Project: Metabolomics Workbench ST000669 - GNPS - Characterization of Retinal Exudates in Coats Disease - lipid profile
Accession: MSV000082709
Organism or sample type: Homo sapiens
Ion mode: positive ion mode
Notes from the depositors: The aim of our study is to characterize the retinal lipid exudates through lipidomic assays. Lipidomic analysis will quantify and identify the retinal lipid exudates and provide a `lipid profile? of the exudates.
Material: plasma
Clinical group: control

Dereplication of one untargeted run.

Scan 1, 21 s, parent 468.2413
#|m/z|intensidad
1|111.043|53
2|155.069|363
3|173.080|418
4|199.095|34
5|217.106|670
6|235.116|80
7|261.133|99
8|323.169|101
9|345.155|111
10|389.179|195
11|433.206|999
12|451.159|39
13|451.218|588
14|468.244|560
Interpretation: Likely formula C20H34O11 ([M+NH4]+, ion C20H38NO11+). Likely class: Carboxylic acids and derivatives. (p = 0.92).
Possible structures for C20H34O11 [M+NH4]+ (probability): O=C(O)CCCCC(=O)OCCOCCOC(=O)CCCCC(=O)OCCOCCO (in silico): 11%; other: 89%
Annotated peaks: 468.244 = C20H38NO11+ (precursor); 451.218 = C20H35O11+ (NH3 lost); 433.206 = C20H33O10+ (H2O + NH3 lost); 389.179 = C18H29O9+ (C2H9NO2 lost); 323.169 = C14H27O8+; 261.133 = C12H21O6+; 217.106 = C10H17O5+; 173.080 = C8H13O4+; 155.069 = C8H11O3+; 111.043 = C6H7O2+

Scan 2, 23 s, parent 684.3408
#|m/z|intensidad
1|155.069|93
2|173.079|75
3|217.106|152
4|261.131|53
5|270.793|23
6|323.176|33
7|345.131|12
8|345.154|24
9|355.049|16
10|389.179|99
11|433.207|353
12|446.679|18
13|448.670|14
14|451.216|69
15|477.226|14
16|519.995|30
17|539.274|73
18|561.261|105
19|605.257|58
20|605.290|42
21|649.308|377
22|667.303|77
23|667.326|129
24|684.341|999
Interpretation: Ion formula C30H54NO16+; adduct and structure open. Likely class: Carboxylic acids and derivatives. (p = 0.96).
Annotated peaks: 684.341 = C30H54NO16+ (precursor); 649.308 = C30H49O15+ (H2O + NH3 lost); 539.274 = C27H41NO10+•; 451.216 = C20H35O11+; 433.207 = C20H33O10+; 389.179 = C18H29O9+; 355.049 = C11H15O13+; 345.154 = C16H25O8+; 217.106 = C10H17O5+; 155.069 = C8H11O3+

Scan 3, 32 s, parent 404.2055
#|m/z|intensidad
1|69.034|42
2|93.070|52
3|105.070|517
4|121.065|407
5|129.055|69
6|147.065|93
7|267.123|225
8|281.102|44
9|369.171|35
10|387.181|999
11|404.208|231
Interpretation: Likely formula C22H26O6 ([M+NH4]+, ion C22H30NO6+). (p = 0.99).
Possible structures for C22H26O6 [M+NH4]+ (probability): Cc1ccc(C2OC3COC(c4ccc(C)cc4)OC3C(C(O)CO)O2)cc1: 47%; Cc1cccc(C2OC3COC(c4cccc(C)c4)OC3C(C(O)CO)O2)c1: 6%; Cc1ccccc1C1OC2COC(c3ccccc3C)OC2C(C(O)CO)O1: 5%; Cc1ccc(C2OCC(C3OC(c4ccc(C)cc4)OC3C(O)CO)O2)cc1: 4%; other: 38%
Annotated peaks: 404.208 = C22H30NO6+ (precursor); 387.181 = C22H27O6+ (NH3 lost); 281.102 = C14H17O6+; 267.123 = C14H19O5+; 147.065 = C6H11O4+; 129.055 = C6H9O3+; 121.065 = C8H9O+; 105.070 = C8H9+; 93.070 = C7H9+; 69.034 = C4H5O+

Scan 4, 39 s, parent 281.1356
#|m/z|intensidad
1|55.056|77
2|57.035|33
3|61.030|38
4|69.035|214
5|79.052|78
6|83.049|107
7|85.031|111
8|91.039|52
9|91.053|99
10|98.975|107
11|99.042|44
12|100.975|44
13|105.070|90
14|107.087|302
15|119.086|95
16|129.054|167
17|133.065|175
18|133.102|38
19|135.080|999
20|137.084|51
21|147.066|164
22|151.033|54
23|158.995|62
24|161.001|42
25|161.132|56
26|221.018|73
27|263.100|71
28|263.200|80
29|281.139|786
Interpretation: Ion formula C15H21O5+; adduct and structure open. (p = 1.00).
Possible structures for C15H22O6 [M+H-H2O]+ (probability): Cc1ccc(C2OC(CO)C(O)C(C(O)CO)O2)cc1C: 27%; Cc1ccc(C2OCC(O)C(C(O)C(O)CO)O2)cc1C: 9%; Cc1ccc(C2OCC(O)C(C(O)C(O)CO)O2)c(C)c1: 7%; other: 57%
Annotated peaks: 281.139 = C15H21O5+ (precursor); 161.132 = C12H17+; 147.066 = C6H11O4+; 135.080 = C9H11O+; 133.065 = C9H9O+; 129.054 = C6H9O3+; 119.086 = C9H11+; 105.070 = C8H9+; 91.053 = C7H7+; 91.039 = C3H7O3+; 83.049 = C5H7O+

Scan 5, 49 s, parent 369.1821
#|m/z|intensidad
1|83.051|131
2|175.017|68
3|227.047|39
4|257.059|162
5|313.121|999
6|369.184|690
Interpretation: Unknown.

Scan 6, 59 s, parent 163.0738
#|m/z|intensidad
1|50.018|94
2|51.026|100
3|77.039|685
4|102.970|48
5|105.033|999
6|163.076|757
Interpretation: Ion formula C10H11O2+; adduct and structure open. (p = 1.00).
Possible structures (probability): Allyl benzoate, C=CCOC(=O)c1ccccc1 as [M+H]+: 28%; Benzoylacetone, CC(=O)CC(=O)c1ccccc1 as [M+H]+: 7%; cyclopropyl benzoate, O=C(OC1CC1)c1ccccc1 as [M+H]+: 4%; 3-hydroxypropyl benzoate, O=C(OCCCO)c1ccccc1 as [M+H-H2O]+: 3%; 2-hydroxypropyl benzoate, CC(O)COC(=O)c1ccccc1 as [M+H-H2O]+: 3%; other: 55%
Annotated peaks: 163.076 = C10H11O2+ (precursor); 105.033 = C7H5O+ (C3H6O lost); 77.039 = C6H5+ (C4H6O2 lost)

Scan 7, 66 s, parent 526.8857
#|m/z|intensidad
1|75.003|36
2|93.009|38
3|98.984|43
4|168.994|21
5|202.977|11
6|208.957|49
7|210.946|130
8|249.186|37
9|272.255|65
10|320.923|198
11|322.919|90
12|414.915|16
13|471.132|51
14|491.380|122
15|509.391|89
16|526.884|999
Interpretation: Unassigned.

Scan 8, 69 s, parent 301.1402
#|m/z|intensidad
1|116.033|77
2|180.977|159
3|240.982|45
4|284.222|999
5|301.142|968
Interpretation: No annotation.

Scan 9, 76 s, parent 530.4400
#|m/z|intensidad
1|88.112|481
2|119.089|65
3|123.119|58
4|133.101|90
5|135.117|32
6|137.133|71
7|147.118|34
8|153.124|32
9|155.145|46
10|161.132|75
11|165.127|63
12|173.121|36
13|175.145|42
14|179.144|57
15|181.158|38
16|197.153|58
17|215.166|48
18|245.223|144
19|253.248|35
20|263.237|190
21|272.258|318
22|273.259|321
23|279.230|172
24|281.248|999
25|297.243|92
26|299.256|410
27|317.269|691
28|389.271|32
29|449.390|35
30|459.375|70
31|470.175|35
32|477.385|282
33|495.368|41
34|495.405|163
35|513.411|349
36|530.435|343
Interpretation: Ion formula C30H60NO6+; adduct and structure open. (p = 0.96).
Annotated peaks: 513.411 = C30H57O6+ (NH3 lost); 495.405 = C30H55O5+ (H2O + NH3 lost); 317.269 = C18H37O4+; 299.256 = C18H35O3+; 297.243 = C18H33O3+; 281.248 = C18H33O2+; 279.230 = C18H31O2+; 272.258 = C16H34NO2+; 263.237 = C18H31O+; 197.153 = C12H21O2+; 165.127 = C11H17O+; 161.132 = C12H17+; 133.101 = C10H13+

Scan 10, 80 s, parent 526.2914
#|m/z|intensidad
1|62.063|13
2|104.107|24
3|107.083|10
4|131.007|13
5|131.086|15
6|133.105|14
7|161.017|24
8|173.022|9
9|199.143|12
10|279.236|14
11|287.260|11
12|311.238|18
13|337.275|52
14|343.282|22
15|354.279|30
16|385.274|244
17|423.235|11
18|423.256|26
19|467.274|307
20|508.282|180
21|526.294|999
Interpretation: [M+H]+ of LPE 22:6, C27H44NO7P (rule-based lipid annotation). Double-bond position and branching are not determined.
Annotated peaks: 526.294 = C27H45NO7P+ (precursor); 508.282 = C27H43NO6P+ (H2O lost); 385.274 = C25H37O3+; 343.282 = C20H39O4+; 337.275 = C21H37O3+; 311.238 = C22H31O+; 131.086 = C10H11+

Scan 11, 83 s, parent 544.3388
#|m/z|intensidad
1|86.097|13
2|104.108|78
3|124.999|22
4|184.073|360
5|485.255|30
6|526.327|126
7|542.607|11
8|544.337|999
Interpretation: LPC 20:4, C28H50NO7P, [M+H]+; lysophosphatidylcholine by its class-specific fragments. The chain is known only by its carbons and double bonds.
Annotated peaks: 544.337 = C28H51NO7P+ (precursor); 526.327 = C28H49NO6P+ (H2O lost); 184.073 = C5H15NO4P+; 124.999 = C2H6O4P+; 104.108 = C5H14NO+

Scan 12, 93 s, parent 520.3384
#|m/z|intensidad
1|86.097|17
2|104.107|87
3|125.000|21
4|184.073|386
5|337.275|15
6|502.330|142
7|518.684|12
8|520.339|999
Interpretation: Level 3: LPC 18:2 | C26H50NO7P | [M+H]+. Double-bond position and branching are not determined.
Annotated peaks: 520.339 = C26H51NO7P+ (precursor); 502.330 = C26H49NO6P+ (H2O lost); 184.073 = C5H15NO4P+; 125.000 = C2H6O4P+; 104.107 = C5H14NO+; 86.097 = C5H12N+

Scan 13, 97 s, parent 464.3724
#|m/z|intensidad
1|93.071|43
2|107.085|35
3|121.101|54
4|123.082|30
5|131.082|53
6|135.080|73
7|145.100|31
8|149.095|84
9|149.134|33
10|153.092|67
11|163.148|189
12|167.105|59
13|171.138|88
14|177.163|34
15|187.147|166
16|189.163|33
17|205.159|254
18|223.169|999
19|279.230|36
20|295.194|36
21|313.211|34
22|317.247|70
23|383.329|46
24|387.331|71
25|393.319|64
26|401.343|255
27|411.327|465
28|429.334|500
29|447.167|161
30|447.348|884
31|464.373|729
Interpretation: Tentative composition C28H50NO4+. (p = 0.81).
Annotated peaks: 464.373 = C28H50NO4+ (precursor); 447.348 = C28H47O4+ (NH3 lost); 429.334 = C28H45O3+ (H2O + NH3 lost); 411.327 = C28H43O2+ (2 H2O + NH3 lost); 401.343 = C27H45O2+ (CH5NO2 lost); 383.329 = C27H43O+ (CH7NO3 lost); 317.247 = C21H33O2+; 223.169 = C14H23O2+; 205.159 = C14H21O+; 187.147 = C14H19+; 171.138 = C10H19O2+; 163.148 = C12H19+; 153.092 = C9H13O2+; 135.080 = C9H11O+; 121.101 = C9H13+; 93.071 = C7H9+

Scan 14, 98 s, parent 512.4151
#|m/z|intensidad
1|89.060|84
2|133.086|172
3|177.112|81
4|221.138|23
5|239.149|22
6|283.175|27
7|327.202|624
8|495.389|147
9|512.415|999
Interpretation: Likely formula C26H54O8 ([M+NH4]+, ion C26H58NO8+). Likely class: Organooxygen compounds. (p = 0.97).
Possible structures for C26H54O8 [M+NH4]+ (probability): Dodecylheptaglycol, CCCCCCCCCCCCOCCOCCOCCOCCOCCOCCOCCO: 18%; CCCCCCCCCCC(C)OCCOCCOCCOCCOCCOCCOCCO (in silico): 7%; CCCCCCCC(CCCC)OCCOCCOCCOCCOCCOCCOCCO: 6%; other: 69%
Annotated peaks: 512.415 = C26H58NO8+ (precursor); 495.389 = C26H55O8+ (NH3 lost); 327.202 = C14H31O8+; 283.175 = C12H27O7+; 177.112 = C8H17O4+; 133.086 = C6H13O3+; 89.060 = C4H9O2+

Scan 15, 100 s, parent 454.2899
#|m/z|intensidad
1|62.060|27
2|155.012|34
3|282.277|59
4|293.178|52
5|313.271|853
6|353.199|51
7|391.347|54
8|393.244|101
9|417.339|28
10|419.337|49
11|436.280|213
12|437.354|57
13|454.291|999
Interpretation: lysophosphatidylethanolamine; LPE 16:0; C21H44NO7P; [M+H]+. Branching and the place of the chain on the backbone are not determined.
Annotated peaks: 454.291 = C21H45NO7P+ (precursor); 436.280 = C21H43NO6P+ (H2O lost); 282.277 = C18H36NO+

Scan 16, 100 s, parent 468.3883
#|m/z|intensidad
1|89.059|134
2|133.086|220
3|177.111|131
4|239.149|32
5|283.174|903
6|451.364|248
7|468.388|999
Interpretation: Likely formula C24H50O7 ([M+NH4]+, ion C24H54NO7+). (p = 0.98).
Possible structures for C24H50O7 [M+NH4]+ (probability): Hexaethylene glycol monododecyl ether, CCCCCCCCCCCCOCCOCCOCCOCCOCCOCCO: 45%; CCCCCCCCCCC(C)OCCOCCOCCOCCOCCOCCO (in silico): 4%; CCCCCCCC(CCCC)OCCOCCOCCOCCOCCOCCO: 3%; other: 48%
Annotated peaks: 468.388 = C24H54NO7+ (precursor); 451.364 = C24H51O7+ (NH3 lost); 283.174 = C12H27O7+

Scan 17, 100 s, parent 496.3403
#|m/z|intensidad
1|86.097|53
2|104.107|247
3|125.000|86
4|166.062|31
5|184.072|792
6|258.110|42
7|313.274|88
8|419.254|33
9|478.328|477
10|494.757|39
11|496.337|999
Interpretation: Level 3: LPC 16:0 | C24H50NO7P | [M+H]+. The spectrum gives chain length, not branching or attachment site.
Annotated peaks: 496.337 = C24H51NO7P+ (precursor); 478.328 = C24H49NO6P+ (H2O lost); 419.254 = C21H40O6P+ (C3H11NO lost); 313.274 = C19H37O3+; 258.110 = C8H21NO6P+; 184.072 = C5H15NO4P+; 125.000 = C2H6O4P+; 104.107 = C5H14NO+; 86.097 = C5H12N+

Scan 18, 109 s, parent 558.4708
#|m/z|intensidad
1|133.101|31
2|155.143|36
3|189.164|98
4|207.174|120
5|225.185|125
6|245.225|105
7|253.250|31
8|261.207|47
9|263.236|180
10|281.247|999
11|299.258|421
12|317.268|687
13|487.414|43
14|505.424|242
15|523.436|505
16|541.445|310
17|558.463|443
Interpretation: Tentative composition C32H64NO6+. (p = 0.89).
Annotated peaks: 541.445 = C32H61O6+ (NH3 lost); 523.436 = C32H59O5+ (H2O + NH3 lost); 505.424 = C32H57O4+ (2 H2O + NH3 lost); 487.414 = C32H55O3+ (H9NO3 lost); 317.268 = C18H37O4+; 299.258 = C18H35O3+; 281.247 = C18H33O2+; 263.236 = C18H31O+; 261.207 = C14H29O4+; 245.225 = C18H29+; 225.185 = C14H25O2+; 207.174 = C14H23O+; 189.164 = C14H21+
